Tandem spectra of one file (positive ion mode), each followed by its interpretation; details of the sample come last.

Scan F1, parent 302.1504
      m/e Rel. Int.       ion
   70.066       100  C4H8N+
  102.092        10 C5H12NO+
  114.056         4
  116.071         3
  129.103         9 C6H13N2O+
  130.066        10  C9H8N+
  132.081         4
  159.092        20 C10H11N2+
  170.061         3
  188.071         9 C11H10NO2+
  205.098         7 C11H13N2O2+ loss of C5H7NO
  285.124        10 C16H17N2O3+ loss of NH3
  302.151        22 precursor
What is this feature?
C16H20N3O3+; most likely C16H19N3O3 as [M+H]+. No structure assigned. Class: Carboxylic acids and derivatives. Estimated probability 0.98. Retention 4.1 min.
Ranked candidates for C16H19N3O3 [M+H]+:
prolyltryptophan, O=C(O)C(Cc1c[nH]c2ccccc12)NC(=O)C1CCCN1: 0.61
something else: 0.39

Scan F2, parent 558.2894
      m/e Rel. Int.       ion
   70.066        55  C4H8N+
  115.087        13 C5H11N2O+
  120.082         3
  173.129         5 C8H17N2O2+
  198.125        15 C9H16N3O2+
  226.119        54 C10H16N3O3+
  243.109         4
  244.093        10 C9H14N3O5+
  261.120         9 C9H17N4O5+
  318.874         3
  323.134         3
  326.780         3
  334.192         3
  341.147        14 C14H21N4O6+
  358.173       100 C14H24N5O6+
  358.195         3
  373.654         3
  386.266         3
Identity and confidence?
C23H40N7O9+; most likely C23H39N7O9 as [M+H]+. No structure assigned. Estimated probability 0.99. Retention 4.2 min.
Ranked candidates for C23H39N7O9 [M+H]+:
CC(C)CC(NC(=O)C(N)CO)C(=O)N1CCCC1C(=O)NC(CCC(N)=O)C(=O)NC(CC(N)=O)C(=O)O: 0.06
CCC(C)C(NC(=O)C(N)CO)C(=O)N1CCCC1C(=O)NC(CCC(N)=O)C(=O)NC(CC(N)=O)C(=O)O (in silico): 0.06
something else: 0.88

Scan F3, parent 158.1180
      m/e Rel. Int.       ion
   58.066         2
   70.066        23 C4H8N+ loss of C4H8O2
   71.050        14 C4H7O+ loss of C4H9NO
   72.082         9 C4H10N+ loss of C4H6O2
   84.081         3
   85.065         2
   86.061        45 C4H8NO+ loss of C4H8O
   87.069        41
   88.076        11 C4H10NO+ loss of C4H6O
   96.081         6 C6H10N+ loss of C2H6O2
   98.061         3
   98.097        93 C6H12N+ loss of C2H4O2
  112.076         3
  112.113         2
  122.097         6 C8H12N+ loss of 2 H2O
  130.066        19
  140.107        39 C8H14NO+ loss of H2O
  158.118       100 precursor
Identity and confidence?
C8H16NO2+; most likely C8H15NO2 as [M+H]+. No structure assigned. Estimated probability 0.75. Retention 4.3 min.

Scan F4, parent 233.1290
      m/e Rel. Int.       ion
   55.015         2
   70.066       100  C4H8N+
   74.061         3
   89.024         3
  135.833         3
  136.076        26 C8H10NO+ loss of C5H7NO
  140.958         3
  188.108        12 C12H14NO+ loss of CH3NO
  205.109         6
  233.129        32 precursor
Identity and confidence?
Ion formula C13H17N2O2+; adduct and structure open. Estimated probability 1.00. Retention 4.3 min.

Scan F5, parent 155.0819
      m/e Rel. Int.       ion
   58.066         4 C3H8N+ loss of C4H3NO2
   67.055         2 C5H7+ loss of C2H4N2O2
   70.066         3 C4H8N+ loss of C3H3NO2
   81.071         2 C6H9+ loss of CH2N2O2
   82.066         1
   84.045         4 C4H6NO+ loss of C3H5NO
   84.081         3 C5H10N+ loss of C2HNO2
   95.086         2
   99.056        13 C4H7N2O+ loss of C3H4O
  104.964         3
  109.102         1
  110.060         3 C6H8NO+ loss of CH3NO
  113.072         8 C5H9N2O+ loss of C2H2O
  114.055         1
  127.051         3 C5H7N2O2+ loss of C2H4
  127.087        26 C6H11N2O+ loss of CO
  137.019         3
  155.082       100 precursor
What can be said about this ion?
Ion formula C7H11N2O2+; adduct and structure open. Estimated probability 1.00. Retention 4.4 min.

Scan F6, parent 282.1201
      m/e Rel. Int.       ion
   70.066         3
  136.062        26 C5H6N5+
  150.078       100 C6H8N5+
  282.120        20 precursor
Best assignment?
Ion formula C11H16N5O4+; adduct and structure open. Estimated probability 1.00. Retention 4.4 min.

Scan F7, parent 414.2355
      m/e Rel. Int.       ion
   70.066        36  C4H8N+
   86.097         6 C5H12N+
  130.051         3
  143.118         8 C7H15N2O+
  147.077        31 C5H11N2O3+
  227.104         5 C10H15N2O4+
  244.130       100 C10H18N3O4+
What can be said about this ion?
C18H32N5O6+; most likely C18H31N5O6 as [M+H]+. No structure assigned. Class: Polypeptides. Estimated probability 0.99. Retention 4.4 min.
Ranked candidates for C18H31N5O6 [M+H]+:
CC(C)CC(NC(=O)CN)C(=O)N1CCCC1C(=O)NC(CCC(N)=O)C(=O)O (in silico): 0.06
CCC(C)C(NC(=O)CN)C(=O)N1CCCC1C(=O)NC(CCC(N)=O)C(=O)O (in silico): 0.05
something else: 0.89

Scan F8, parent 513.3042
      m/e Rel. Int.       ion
   69.075         4
   70.066        35  C4H8N+
  129.103        22 C6H13N2O+
  130.050         6 C5H8NO3+
  142.020         4
  147.077        11 C5H11N2O3+
  153.867         5
  171.113         5 C8H15N2O2+
  208.866         6
  244.130       100 C10H18N3O4+
  270.183         6 C13H24N3O3+
  300.116         6
  343.197         8
  424.673         6
  479.954         6
  513.305        23 precursor
Annotation?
C23H41N6O7+; most likely C23H40N6O7 as [M+H]+. No structure assigned. Estimated probability 0.93. Retention 4.5 min.
Ranked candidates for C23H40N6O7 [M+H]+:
CC(=O)NC(CCCCN)C(=O)NC(C(=O)N1CCCC1C(=O)NC(CCC(N)=O)C(=O)O)C(C)C (in silico): 0.16
something else: 0.84

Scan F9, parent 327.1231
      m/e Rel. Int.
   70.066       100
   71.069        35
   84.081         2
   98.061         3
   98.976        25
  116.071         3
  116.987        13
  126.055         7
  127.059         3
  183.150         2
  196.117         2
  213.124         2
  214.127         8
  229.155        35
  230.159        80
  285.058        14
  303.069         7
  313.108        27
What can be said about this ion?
No confident match or formula. Retention 4.5 min.

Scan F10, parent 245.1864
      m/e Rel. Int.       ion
   70.066       100  C4H8N+
   71.069         5
   84.081        13 C5H10N+
   86.097        79 C5H12N+
   91.055         7   C7H7+
   98.061         6 C5H8NO+
  120.081        44 C8H10N+
  125.071         3
  129.103         9 C6H13N2O+
  130.065         6  C9H8N+
  130.087         4 C6H12NO2+
  147.113         7 C6H15N2O2+ loss of C6H10O
  154.074         5
  175.087         7
  181.098        27
  203.082         8
  217.134        16
  245.186         4 precursor
Best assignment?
C12H25N2O3+; most likely C12H24N2O3 as [M+H]+. No structure assigned. Class: Carboxylic acids and derivatives. Estimated probability 0.95. Retention 4.6 min.
Ranked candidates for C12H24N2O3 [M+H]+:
Isoleucylisoleucine, CCC(C)C(N)C(=O)NC(C(=O)O)C(C)CC: 0.08
H-Leu-Ile-OH, CCC(C)C(NC(=O)C(N)CC(C)C)C(=O)O: 0.06
Leucylleucine, CC(C)CC(N)C(=O)NC(CC(C)C)C(=O)O: 0.05
H-Ile-Leu-OH, CCC(C)C(N)C(=O)NC(CC(C)C)C(=O)O: 0.04
something else: 0.77

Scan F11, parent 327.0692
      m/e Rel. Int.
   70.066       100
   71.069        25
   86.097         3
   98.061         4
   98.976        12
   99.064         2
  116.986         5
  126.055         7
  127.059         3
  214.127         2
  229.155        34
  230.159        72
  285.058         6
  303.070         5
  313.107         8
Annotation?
Unassigned. Retention 4.6 min.

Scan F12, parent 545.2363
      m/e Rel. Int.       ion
   50.915         6
   69.888         6
   70.066       100  C4H8N+
  125.071        46 C6H9N2O+
  159.092        15 C10H11N2+
  170.061        10 C11H8NO+
  199.913         6
  256.146        42 C15H18N3O+
  262.104        10 C9H16N3O6+
  284.140        50 C16H18N3O2+
  382.451         7
  399.167        24 C20H23N4O5+
  415.762         7
  448.182         6
  545.237        34 precursor
Annotation?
C25H33N6O8+; most likely C25H32N6O8 as [M+H]+. No structure assigned. Class: Polypeptides. Estimated probability 0.97. Retention 4.6 min.
Ranked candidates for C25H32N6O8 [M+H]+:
NC(=O)CCC(NC(=O)C(CC(=O)O)NC(=O)C(Cc1c[nH]c2ccccc12)NC(=O)C1CCCN1)C(=O)O (in silico): 0.22
something else: 0.78

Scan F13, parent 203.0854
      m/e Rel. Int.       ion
   62.061         4
   84.045         2
   86.097         3
   99.056         7 C4H7N2O+
  110.061         2
  119.019         2
  127.051         2
  127.087        15 C6H11N2O+ loss of C2H4OS
  146.995         6
  155.082       100 C7H11N2O2+ loss of CH4S
  171.113        17 C8H15N2O2+ loss of S
  189.005         4
  203.083         3 precursor
Best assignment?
Ion formula C8H15N2O2S+; adduct and structure open. Estimated probability 0.95. Retention 4.6 min.

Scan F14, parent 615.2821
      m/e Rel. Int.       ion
   70.066        63  C4H8N+
   84.082         4 C5H10N+
  112.982         4
  129.103        17 C6H13N2O+
  150.059        18 C5H12NO2S+
  210.006         4
  222.124         6 C11H16N3O2+
  240.134         7 C11H18N3O3+
  247.111       100 C10H19N2O3S+
  278.883         4
  292.723         4
  351.167         9
  369.177        15
  585.043         6
  615.280        30 precursor
What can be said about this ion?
C26H43N6O9S+; most likely C26H42N6O9S as [M+H]+. No structure assigned. Estimated probability 0.94. Retention 4.7 min.
Ranked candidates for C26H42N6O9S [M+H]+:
CSCCC(NC(=O)C1CCCN1C(=O)C(CCC(=O)O)NC(=O)C(CCCCN)NC(=O)C1CCC(=O)N1)C(=O)O (in silico): 0.21
something else: 0.79

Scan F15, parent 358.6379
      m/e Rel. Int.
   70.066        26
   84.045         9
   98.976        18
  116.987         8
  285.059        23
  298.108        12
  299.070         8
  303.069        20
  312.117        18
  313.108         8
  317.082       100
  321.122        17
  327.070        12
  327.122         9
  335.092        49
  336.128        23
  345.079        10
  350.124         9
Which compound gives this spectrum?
No confident match or formula. Retention 4.7 min.

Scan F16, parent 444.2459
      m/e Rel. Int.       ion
   70.066        58  C4H8N+
   86.097         8 C5H12N+
  105.875         2
  130.050         5 C5H8NO3+
  147.077        39 C5H11N2O3+
  173.129        21 C8H17N2O2+
  217.017         2
  226.119         2
  227.103        13 C10H15N2O4+
  244.130       100 C10H18N3O4+
  268.815         2
Annotation?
C19H34N5O7+; most likely C19H33N5O7 as [M+H]+. No structure assigned. Estimated probability 0.96. Retention 4.7 min.

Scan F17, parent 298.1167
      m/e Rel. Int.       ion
   61.011         3
   61.926         2
   69.956         3
   70.066         4  C4H8N+
   78.939         2
   84.081         5 C5H10N+
   85.976         2
  117.060         3
  132.081         3
  136.062       100
  176.103         2
  183.969         2
  214.246         2
  235.091         3
  243.908         2
  270.126         3
  292.833         3
  298.117        75 precursor
Identity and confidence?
Ion formula C14H17N3NaO3+; adduct and structure open. Class: Carboxylic acids and derivatives. This ion alone may not settle the call. Estimated probability 0.97. Retention 4.8 min.

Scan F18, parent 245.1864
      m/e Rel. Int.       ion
   69.071         3
   70.066        43  C4H8N+
   84.081         3
   86.097       100 C5H12N+
   91.055         3
   98.061         9 C5H8NO+
  120.081        44 C8H10N+
  125.071         2
  129.103         2
  130.066         2
  132.102         4 C6H14NO2+
  154.074         7
  175.087         2
  181.098        30
  203.082         3
  217.134        10
  245.186         9 precursor
Which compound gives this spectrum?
C12H25N2O3+; most likely C12H24N2O3 as [M+H]+. No structure assigned. Class: Carboxylic acids and derivatives. Estimated probability 0.98. Retention 4.9 min.
Ranked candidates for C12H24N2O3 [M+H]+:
Isoleucylisoleucine, CCC(C)C(N)C(=O)NC(C(=O)O)C(C)CC: 0.08
H-Leu-Ile-OH, CCC(C)C(NC(=O)C(N)CC(C)C)C(=O)O: 0.06
Leucylleucine, CC(C)CC(N)C(=O)NC(CC(C)C)C(=O)O: 0.05
H-Ile-Leu-OH, CCC(C)C(N)C(=O)NC(CC(C)C)C(=O)O: 0.04
something else: 0.77

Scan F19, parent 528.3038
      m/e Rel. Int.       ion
   70.066       100  C4H8N+
   77.936         4
   86.097         4 C5H12N+
   97.908         4
  106.931         4
  171.114         6 C8H15N2O2+
  183.150        83 C10H19N2O+
  199.108        16 C9H15N2O3+
  211.145        38 C11H19N2O2+
  215.139         8 C10H19N2O3+
  217.119        75 C9H17N2O4+
  312.193        50 C15H26N3O4+
  318.167        40 C13H24N3O6+
  404.064         5
  451.151         4
  458.864         5
  470.105         5
  528.303        31 precursor
Annotation?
C24H42N5O8+; most likely C24H41N5O8 as [M+H]+. No structure assigned. Class: Polypeptides. Estimated probability 0.96. Retention 4.9 min.
Ranked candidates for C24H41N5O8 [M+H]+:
CCC(C)C(NC(=O)C1CCCN1)C(=O)NC(C(=O)N1CCCC1C(=O)NC(C(=O)O)C(C)O)C(C)O (in silico): 0.07
CC(C)CC(NC(=O)C1CCCN1)C(=O)NC(C(=O)N1CCCC1C(=O)NC(C(=O)O)C(C)O)C(C)O (in silico): 0.03
something else: 0.90

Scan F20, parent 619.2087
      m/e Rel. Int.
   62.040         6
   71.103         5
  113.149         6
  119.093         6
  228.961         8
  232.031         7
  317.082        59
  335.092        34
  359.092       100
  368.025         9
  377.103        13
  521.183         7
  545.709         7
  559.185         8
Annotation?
No confident match or formula. Retention 4.9 min.

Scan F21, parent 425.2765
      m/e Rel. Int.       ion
   70.066       100  C4H8N+
   72.082        46 C4H10N+
   75.913         5
   86.097        39 C5H12N+
  106.986         6
  110.072         7 C5H8N3+
  116.071        29 C5H10NO2+
  117.994         6
  169.134        22 C9H17N2O+
  183.150        38 C10H19N2O+
  191.858         6
  197.129        29 C10H17N2O2+
  211.145        78 C11H19N2O2+
  281.220         7
  295.109        28
  310.214        55 C16H28N3O3+
  332.094         6
  425.276        53 precursor
What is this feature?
C21H37N4O5+; most likely C21H36N4O5 as [M+H]+. No structure assigned. Estimated probability 0.98. Retention 4.9 min.
Ranked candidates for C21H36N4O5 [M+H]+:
CC(C)CC(N)C(=O)N1CCCC1C(=O)NC(C(=O)N1CCCC1C(=O)O)C(C)C (in silico): 0.11
CCC(C)C(N)C(=O)N1CCCC1C(=O)NC(C(=O)N1CCCC1C(=O)O)C(C)C (in silico): 0.03
something else: 0.86

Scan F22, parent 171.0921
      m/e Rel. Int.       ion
   69.071         6
   72.045         6
   72.082         4
   83.086         2
   86.097        12
   89.072         7
   97.065         4
   98.097         3
  102.969         5
  114.092         3
  120.979         3
  126.092         6
  143.118         3
  144.081        33 C10H10N+ loss of HCN
  154.065        19 C11H8N+ loss of NH3
  156.068         6 C10H8N2+•
  169.077         2
  171.092       100 precursor
Which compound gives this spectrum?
Ion formula C11H11N2+; adduct and structure open. Estimated probability 0.99. Retention 4.9 min.

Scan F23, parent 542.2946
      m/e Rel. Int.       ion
   70.066        29  C4H8N+
   86.097        11 C5H12N+
  130.050         6 C5H8NO3+
  147.077        25 C5H11N2O3+
  158.093         3
  168.077         9 C7H10N3O2+
  186.088         8 C7H12N3O3+
  227.103         6 C10H15N2O4+
  244.130       100 C10H18N3O4+
  282.146         7 C13H20N3O4+
  299.172        12 C13H23N4O4+
  524.284         5 C23H38N7O7+ loss of H2O
  542.295         6 precursor
What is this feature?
C23H40N7O8+; most likely C23H39N7O8 as [M+H]+. No structure assigned. Class: Polypeptides. Estimated probability 0.99. Retention 5.0 min.
Ranked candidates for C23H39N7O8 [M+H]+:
CC(C)CC(NC(=O)CNC(=O)C(N)CCC(N)=O)C(=O)N1CCCC1C(=O)NC(CCC(N)=O)C(=O)O (in silico): 0.10
CCC(C)C(NC(=O)CNC(=O)C(N)CCC(N)=O)C(=O)N1CCCC1C(=O)NC(CCC(N)=O)C(=O)O (in silico): 0.03
something else: 0.87

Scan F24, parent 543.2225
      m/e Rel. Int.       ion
   70.066        28  C4H8N+
   76.914         4
   84.082         4 C5H10N+
   99.894         4
  126.046         5
  140.072         5 C7H10NO2+
  159.139         4 C9H19O2+
  208.867         5
  225.100         4
  241.761         4
  244.130        17 C10H18N3O4+
  283.106       100 C14H16N2NaO3+
  386.931         5
  517.534         5
What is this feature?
Ion formula C28H32N4NaO6+; adduct and structure open. This ion alone may not settle the call. Estimated probability 0.97. Retention 5.0 min.

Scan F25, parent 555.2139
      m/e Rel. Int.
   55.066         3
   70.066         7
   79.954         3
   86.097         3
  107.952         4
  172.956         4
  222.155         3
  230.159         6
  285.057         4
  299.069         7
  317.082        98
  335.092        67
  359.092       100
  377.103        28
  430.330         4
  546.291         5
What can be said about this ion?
Unassigned. Retention 5.1 min.

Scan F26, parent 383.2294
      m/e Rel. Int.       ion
   70.066       100  C4H8N+
   84.082         5 C5H10N+
   86.097         5 C5H12N+
  107.050         6  C7H7O+
  127.087        39 C6H11N2O+
  147.113         5 C6H15N2O2+
  155.082        52 C7H11N2O2+
  167.082         5 C8H11N2O2+
  202.046         4
  217.134         5 C13H17N2O+
  229.155        70 C11H21N2O3+
  240.172         5 C12H22N3O2+
  244.166        15 C11H22N3O3+
  286.177        24 C13H24N3O4+ loss of C5H7NO
  341.047        21
  341.110        12
  365.109        12
  383.229        29 precursor
Annotation?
C18H31N4O5+; most likely C18H30N4O5 as [M+H]+. No structure assigned. Class: Polypeptides. Estimated probability 0.95. Retention 5.1 min.
Ranked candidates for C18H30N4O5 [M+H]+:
CCC(C)C(NC(=O)C1CCCN1C(=O)CNC(=O)C1CCCN1)C(=O)O (in silico): 0.13
CC(C)CC(NC(=O)C1CCCN1C(=O)CNC(=O)C1CCCN1)C(=O)O (in silico): 0.05
something else: 0.82

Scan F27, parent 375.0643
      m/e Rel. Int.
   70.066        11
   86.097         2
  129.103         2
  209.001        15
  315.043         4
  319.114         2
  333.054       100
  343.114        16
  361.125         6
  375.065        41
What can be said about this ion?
No confident match or formula. Retention 5.1 min.

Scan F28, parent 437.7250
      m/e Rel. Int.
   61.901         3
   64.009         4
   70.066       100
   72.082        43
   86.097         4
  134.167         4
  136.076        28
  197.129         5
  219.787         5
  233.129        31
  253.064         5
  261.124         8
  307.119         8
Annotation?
Unassigned. Retention 5.1 min.

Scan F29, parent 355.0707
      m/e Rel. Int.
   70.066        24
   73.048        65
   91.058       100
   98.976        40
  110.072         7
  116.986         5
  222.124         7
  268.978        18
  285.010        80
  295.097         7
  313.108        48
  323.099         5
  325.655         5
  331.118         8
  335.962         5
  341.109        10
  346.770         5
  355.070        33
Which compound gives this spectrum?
No confident match or formula. Retention 5.2 min.

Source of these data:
Organism or sample type: Bacillus amyloliquefaciens
Instrument: Q Exactive
Preparation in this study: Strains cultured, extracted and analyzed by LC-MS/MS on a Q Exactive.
Strain: GZYCT-4
Study: Tiny Earth JGI strains Batch 1
Accession: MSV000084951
